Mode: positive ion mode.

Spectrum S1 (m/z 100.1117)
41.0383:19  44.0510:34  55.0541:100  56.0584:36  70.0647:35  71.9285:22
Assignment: C6H14N+; most likely C6H13N as [M+H]+. No structure assigned. tR 48.5 min.
Ranked candidates for C6H13N [M+H]+: 9% Hexamethyleneimine, C1CCCNCC1; 7% CC1CCCCN1; 4% 3-methylpiperidine, CC1CCCNC1; 4% Cyclohexylamine, NC1CCCCC1; 3% 4-Methylpiperidine, CC1CCNCC1; 73% something else
Assigned peaks: 70.0647: C4H8N+ (C2H6 lost); 55.0541: C4H7+ (C2H7N lost); 41.0383: C3H5+ (C3H9N lost)

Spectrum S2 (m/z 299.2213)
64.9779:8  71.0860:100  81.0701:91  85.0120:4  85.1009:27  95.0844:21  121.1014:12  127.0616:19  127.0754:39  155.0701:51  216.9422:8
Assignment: C17H31O4+; most likely C17H30O4 as [M+H]+. No structure assigned. tR 48.5 min.
Ranked candidates for C17H30O4 [M+H]+: 7% 2-(7-methyloctoxycarbonyl)cyclohexane-1-carboxylic acid, CC(C)CCCCCCOC(=O)C1CCCCC1C(=O)O (in silico); 5% Mono-isononyl-cyclohexane-1,2-dicarboxylate, CCCCC(C)CCCOC(=O)C1CCCCC1C(=O)O; 88% something else
Assigned peaks: 155.0701: C8H11O3+; 127.0754: C7H11O2+; 121.1014: C9H13+; 85.1009: C6H13+; 81.0701: C6H9+; 71.0860: C5H11+

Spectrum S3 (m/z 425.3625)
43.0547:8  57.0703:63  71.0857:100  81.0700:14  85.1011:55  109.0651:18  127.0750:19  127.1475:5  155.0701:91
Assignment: Neutral formula C26H48O4 ([M+H]+); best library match DINCH, SMILES C1(C(=O)OCCCCCCC(C)C)CCCCC1C(=O)OCCCCCCC(C)C. tR 48.5 min.
Assigned peaks: 155.0701: C8H11O3+; 127.1475: C9H19+; 127.0750: C7H11O2+; 109.0651: C7H9O+; 85.1011: C6H13+; 81.0700: C6H9+; 71.0857: C5H11+; 57.0703: C4H9+

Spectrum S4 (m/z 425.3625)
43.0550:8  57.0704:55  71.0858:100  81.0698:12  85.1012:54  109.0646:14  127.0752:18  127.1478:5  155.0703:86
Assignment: Level 2: DINCH | C26H48O4 | [M+H]+ | O(CCCCCCC(C)C)C(=O)C1CCCCC1C(=O)OCCCCCCC(C)C. tR 48.6 min.
Assigned peaks: 155.0703: C8H11O3+; 127.1478: C9H19+; 127.0752: C7H11O2+; 109.0646: C7H9O+; 85.1012: C6H13+; 81.0698: C6H9+; 71.0858: C5H11+; 57.0704: C4H9+

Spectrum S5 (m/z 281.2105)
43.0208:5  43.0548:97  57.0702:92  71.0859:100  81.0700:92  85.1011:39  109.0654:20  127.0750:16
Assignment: The ion is C17H29O3+. tR 48.6 min.
Assigned peaks: 127.0750: C7H11O2+; 109.0654: C7H9O+; 85.1011: C6H13+; 81.0700: C6H9+; 71.0859: C5H11+; 57.0702: C4H9+; 43.0548: C3H7+

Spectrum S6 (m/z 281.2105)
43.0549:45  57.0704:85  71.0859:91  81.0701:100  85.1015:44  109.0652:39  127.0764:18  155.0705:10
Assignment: The ion is C17H29O3+. tR 48.7 min.
Assigned peaks: 155.0705: C8H11O3+; 127.0764: C7H11O2+; 109.0652: C7H9O+; 85.1015: C6H13+; 81.0701: C6H9+; 71.0859: C5H11+; 57.0704: C4H9+; 43.0549: C3H7+

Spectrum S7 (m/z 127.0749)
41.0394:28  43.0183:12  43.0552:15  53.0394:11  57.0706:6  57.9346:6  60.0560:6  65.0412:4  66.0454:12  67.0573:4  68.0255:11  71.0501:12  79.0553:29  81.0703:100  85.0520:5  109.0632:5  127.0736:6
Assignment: The ion is C7H11O2+. Possibly an in-source product of S6. tR 48.7 min.
Assigned peaks: 81.0703: C6H9+ (CH2O2 lost); 79.0553: C6H7+ (CH4O2 lost); 71.0501: C4H7O+ (C3H4O lost); 57.0706: C4H9+ (C3H2O2 lost); 53.0394: C4H5+ (C3H6O2 lost); 43.0552: C3H7+ (C4H4O2 lost); 43.0183: C2H3O+ (C5H8O lost); 41.0394: C3H5+ (C4H6O2 lost)

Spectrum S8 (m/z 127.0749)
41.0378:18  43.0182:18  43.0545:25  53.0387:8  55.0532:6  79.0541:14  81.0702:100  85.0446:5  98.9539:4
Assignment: The ion is C7H11O2+. tR 48.7 min.
Assigned peaks: 81.0702: C6H9+ (CH2O2 lost); 79.0541: C6H7+ (CH4O2 lost); 55.0532: C4H7+ (C3H4O2 lost); 53.0387: C4H5+ (C3H6O2 lost); 43.0545: C3H7+ (C4H4O2 lost); 43.0182: C2H3O+ (C5H8O lost); 41.0378: C3H5+ (C4H6O2 lost)

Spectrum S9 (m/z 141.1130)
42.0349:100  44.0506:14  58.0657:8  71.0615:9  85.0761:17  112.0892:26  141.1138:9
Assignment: [M+H]+ of Methenamine (C6H12N4); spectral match. C1N2CN3CN1CN(C2)C3 Isomers are not excluded. Compound class: Triazinanes. tR 48.8 min.
Assigned peaks: 141.1138: C6H13N4+ (precursor); 85.0761: C4H9N2+ (C2H4N2 lost); 71.0615: C3H7N2+ (C3H6N2 lost); 58.0657: C3H8N+ (C3H5N3 lost); 44.0506: C2H6N+ (C4H7N3 lost); 42.0349: C2H4N+ (C4H9N3 lost)

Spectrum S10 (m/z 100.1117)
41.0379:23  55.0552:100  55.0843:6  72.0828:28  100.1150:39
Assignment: The ion is C6H14N+. tR 49.1 min.
Assigned peaks: 55.0552: C4H7+ (C2H7N lost); 41.0379: C3H5+ (C3H9N lost)

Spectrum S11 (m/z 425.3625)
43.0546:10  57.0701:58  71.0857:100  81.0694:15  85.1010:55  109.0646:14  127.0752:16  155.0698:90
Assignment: DINCH, C26H48O4, [M+H]+, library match (level 2). SMILES CC(C)CCCCCCOC(=O)C1CCCCC1C(=O)OCCCCCCC(C)C. tR 49.1 min.
Assigned peaks: 155.0698: C8H11O3+; 127.0752: C7H11O2+; 109.0646: C7H9O+; 85.1010: C6H13+; 81.0694: C6H9+; 71.0857: C5H11+; 57.0701: C4H9+

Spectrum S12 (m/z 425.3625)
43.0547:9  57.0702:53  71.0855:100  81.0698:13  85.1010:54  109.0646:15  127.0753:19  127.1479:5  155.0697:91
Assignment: [M+H]+ of DINCH (C26H48O4); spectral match. CC(C)CCCCCCOC(=O)C1CCCCC1C(=O)OCCCCCCC(C)C. tR 49.1 min.
Assigned peaks: 155.0697: C8H11O3+; 127.1479: C9H19+; 127.0753: C7H11O2+; 109.0646: C7H9O+; 85.1010: C6H13+; 81.0698: C6H9+; 71.0855: C5H11+; 57.0702: C4H9+

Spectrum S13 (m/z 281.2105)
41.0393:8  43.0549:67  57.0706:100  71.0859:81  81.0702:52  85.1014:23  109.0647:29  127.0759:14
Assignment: The ion is C17H29O3+. tR 49.2 min.
Assigned peaks: 127.0759: C7H11O2+; 109.0647: C7H9O+; 85.1014: C6H13+; 81.0702: C6H9+; 71.0859: C5H11+; 57.0706: C4H9+; 43.0549: C3H7+; 41.0393: C3H5+

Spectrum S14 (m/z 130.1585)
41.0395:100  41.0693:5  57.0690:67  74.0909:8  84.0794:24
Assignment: The ion is C8H20N+. Likely class: Organonitrogen compounds. tR 49.3 min.
Assigned peaks: 57.0690: C4H9+ (C4H11N lost); 41.0395: C3H5+ (C5H15N lost)

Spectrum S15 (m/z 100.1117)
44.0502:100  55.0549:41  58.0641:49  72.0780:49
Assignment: C6H14N+; most likely C6H13N as [M+H]+. No structure assigned. Likely class: Organonitrogen compounds. tR 49.3 min.
Ranked candidates for C6H13N [M+H]+: 26% N-ethylpyrrolidine, CCN1CCCC1; 15% N,N,2-trimethylcyclopropan-1-amine, CC1CC1N(C)C; 9% 3-ethyl-2,2-dimethylaziridine, CCC1NC1(C)C; 6% N,1,2-trimethylcyclopropan-1-amine, CNC1(C)CC1C; 44% something else
Assigned peaks: 58.0641: C3H8N+ (C3H6 lost); 55.0549: C4H7+ (C2H7N lost); 44.0502: C2H6N+ (C4H8 lost)

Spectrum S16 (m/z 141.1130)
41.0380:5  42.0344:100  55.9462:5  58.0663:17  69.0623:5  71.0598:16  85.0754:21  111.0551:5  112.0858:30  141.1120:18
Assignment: C6H12N4, seen as [M+H]+. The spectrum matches Methenamine, C1N2CN3CN1CN(C2)C3 (MSI level 2). Class: Triazinanes. tR 49.3 min.
Assigned peaks: 141.1120: C6H13N4+ (precursor); 85.0754: C4H9N2+ (C2H4N2 lost); 71.0598: C3H7N2+ (C3H6N2 lost); 58.0663: C3H8N+ (C3H5N3 lost); 42.0344: C2H4N+ (C4H9N3 lost)

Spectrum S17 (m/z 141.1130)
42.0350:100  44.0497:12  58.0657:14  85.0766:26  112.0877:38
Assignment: Putatively Methenamine (C6H12N4, [M+H]+): C1N2CN3CN1CN(C2)C3 A positional isomer or stereoisomer could give the same spectrum. Compound class: Organoheterocyclic compounds / Triazinanes. tR 49.3 min.
Assigned peaks: 112.0877: C5H10N3+ (CH3N lost); 85.0766: C4H9N2+ (C2H4N2 lost); 58.0657: C3H8N+ (C3H5N3 lost); 44.0497: C2H6N+ (C4H7N3 lost); 42.0350: C2H4N+ (C4H9N3 lost)

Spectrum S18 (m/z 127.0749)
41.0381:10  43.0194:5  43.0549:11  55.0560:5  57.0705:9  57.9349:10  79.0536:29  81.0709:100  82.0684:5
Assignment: C7H11O2+; most likely C7H10O2 as [M+H]+. No structure assigned. tR 49.4 min.
Assigned peaks: 81.0709: C6H9+ (CH2O2 lost); 79.0536: C6H7+ (CH4O2 lost); 57.0705: C4H9+ (C3H2O2 lost); 43.0549: C3H7+ (C4H4O2 lost); 41.0381: C3H5+ (C4H6O2 lost)

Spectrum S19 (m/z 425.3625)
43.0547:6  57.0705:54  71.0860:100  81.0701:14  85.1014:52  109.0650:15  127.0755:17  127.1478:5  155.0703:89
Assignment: Neutral formula C26H48O4 ([M+H]+); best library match DINCH, SMILES O=C(OCCCCCCC(C)C)C1CCCCC1C(=O)OCCCCCCC(C)C. No standard was run, so an isomer is possible. tR 49.6 min.
Assigned peaks: 155.0703: C8H11O3+; 127.1478: C9H19+; 127.0755: C7H11O2+; 109.0650: C7H9O+; 85.1014: C6H13+; 81.0701: C6H9+; 71.0860: C5H11+; 57.0705: C4H9+

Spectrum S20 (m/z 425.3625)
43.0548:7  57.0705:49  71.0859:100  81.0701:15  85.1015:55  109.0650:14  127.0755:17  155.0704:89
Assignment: Level 2: DINCH | C26H48O4 | [M+H]+ | CC(C)CCCCCCOC(=O)C1CCCCC1C(=O)OCCCCCCC(C)C. tR 49.6 min.
Assigned peaks: 155.0704: C8H11O3+; 127.0755: C7H11O2+; 109.0650: C7H9O+; 85.1015: C6H13+; 81.0701: C6H9+; 71.0859: C5H11+; 57.0705: C4H9+

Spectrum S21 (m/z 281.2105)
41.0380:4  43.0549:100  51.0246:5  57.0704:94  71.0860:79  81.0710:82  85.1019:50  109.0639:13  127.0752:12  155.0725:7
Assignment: The ion is C17H29O3+. tR 49.7 min.
Assigned peaks: 127.0752: C7H11O2+; 109.0639: C7H9O+; 85.1019: C6H13+; 81.0710: C6H9+; 71.0860: C5H11+; 57.0704: C4H9+; 43.0549: C3H7+; 41.0380: C3H5+

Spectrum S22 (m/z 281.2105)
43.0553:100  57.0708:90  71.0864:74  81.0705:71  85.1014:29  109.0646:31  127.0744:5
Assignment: The ion is C17H29O3+. tR 49.7 min.
Assigned peaks: 127.0744: C7H11O2+; 109.0646: C7H9O+; 85.1014: C6H13+; 81.0705: C6H9+; 71.0864: C5H11+; 57.0708: C4H9+; 43.0553: C3H7+

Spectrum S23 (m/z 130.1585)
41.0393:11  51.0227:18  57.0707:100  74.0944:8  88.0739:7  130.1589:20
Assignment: The ion is C8H20N+. Likely class: Organonitrogen compounds. tR 49.8 min.
Assigned peaks: 130.1589: C8H20N+ (precursor); 57.0707: C4H9+ (C4H11N lost); 41.0393: C3H5+ (C5H15N lost)

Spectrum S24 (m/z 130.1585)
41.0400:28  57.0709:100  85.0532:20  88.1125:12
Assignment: The ion is C8H20N+. Likely class: Organonitrogen compounds. tR 49.8 min.
Assigned peaks: 88.1125: C5H14N+ (C3H6 lost); 57.0709: C4H9+ (C4H11N lost)

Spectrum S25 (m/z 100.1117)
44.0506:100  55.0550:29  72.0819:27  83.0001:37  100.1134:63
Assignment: C6H14N+; most likely C6H13N as [M+H]+. No structure assigned. tR 49.8 min.
Ranked candidates for C6H13N [M+H]+: 26% 1,2,3-trimethylcyclopropan-1-amine, CC1C(C)C1(C)N; 19% Hexamethyleneimine, C1CCCNCC1; 13% N-ethylbut-3-en-2-amine, C=CC(C)NCC; 42% something else
Assigned peaks: 72.0819: C4H10N+ (C2H4 lost); 55.0550: C4H7+ (C2H7N lost); 44.0506: C2H6N+ (C4H8 lost)

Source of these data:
Organism or sample type: Homo sapiens
Mass spectrometer: 6545 Q-TOF LC/MS
Sample: blank injection
Title: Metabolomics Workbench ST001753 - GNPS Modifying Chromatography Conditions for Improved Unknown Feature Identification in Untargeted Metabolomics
